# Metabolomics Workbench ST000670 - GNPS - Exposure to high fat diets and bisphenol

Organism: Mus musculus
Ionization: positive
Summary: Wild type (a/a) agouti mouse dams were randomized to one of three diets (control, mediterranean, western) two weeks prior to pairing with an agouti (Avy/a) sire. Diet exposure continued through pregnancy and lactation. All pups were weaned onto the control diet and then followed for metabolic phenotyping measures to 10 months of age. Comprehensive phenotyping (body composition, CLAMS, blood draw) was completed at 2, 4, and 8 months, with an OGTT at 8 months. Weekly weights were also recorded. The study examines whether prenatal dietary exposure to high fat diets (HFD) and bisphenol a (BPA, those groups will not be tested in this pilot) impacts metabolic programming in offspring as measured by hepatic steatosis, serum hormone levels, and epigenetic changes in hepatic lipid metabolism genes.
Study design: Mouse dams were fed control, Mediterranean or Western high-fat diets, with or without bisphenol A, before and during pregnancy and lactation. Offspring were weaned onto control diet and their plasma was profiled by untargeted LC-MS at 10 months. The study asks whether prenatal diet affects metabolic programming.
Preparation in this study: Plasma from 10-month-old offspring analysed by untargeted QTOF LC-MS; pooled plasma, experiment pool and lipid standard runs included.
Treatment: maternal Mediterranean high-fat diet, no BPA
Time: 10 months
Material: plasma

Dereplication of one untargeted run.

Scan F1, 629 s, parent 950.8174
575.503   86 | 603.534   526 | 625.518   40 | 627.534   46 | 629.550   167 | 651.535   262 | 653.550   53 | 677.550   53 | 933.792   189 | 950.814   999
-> Lipid: TG 58:7 (C61H104O6, [M+NH4]+). Only the total of carbons and double bonds is known.
Annotated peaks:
  950.814 = precursor
  933.792 = C61H105O6+ (NH3 lost)
  677.550 = C45H73O4+
  653.550 = C43H73O4+
  651.535 = C43H71O4+
  629.550 = C41H73O4+
  627.534 = C41H71O4+
  625.518 = C41H69O4+
  603.534 = C39H71O4+
  575.503 = C37H67O4+

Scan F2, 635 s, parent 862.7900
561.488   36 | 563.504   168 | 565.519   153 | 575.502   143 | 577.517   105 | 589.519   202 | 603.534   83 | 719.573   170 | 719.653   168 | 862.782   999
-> triacylglycerol; TG 51:2; C54H100O6; [M+NH4]+. Only the total of carbons and double bonds is known.
Annotated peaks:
  862.782 = precursor
  719.653 = C46H87O5+
  603.534 = C39H71O4+
  589.519 = C38H69O4+
  577.517 = C37H69O4+
  575.502 = C37H67O4+
  565.519 = C36H69O4+
  563.504 = C36H67O4+
  561.488 = C36H65O4+

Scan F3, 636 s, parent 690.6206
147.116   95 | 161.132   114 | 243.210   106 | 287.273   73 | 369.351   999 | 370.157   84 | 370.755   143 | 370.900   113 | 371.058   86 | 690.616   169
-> Level 3: CE 20:4 | C47H76O2 | [M+NH4]+. The chain is known only by its carbons and double bonds.
Annotated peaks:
  690.616 = precursor
  369.351 = C27H45+
  287.273 = C21H35+
  243.210 = C18H27+
  161.132 = C12H17+
  147.116 = C11H15+
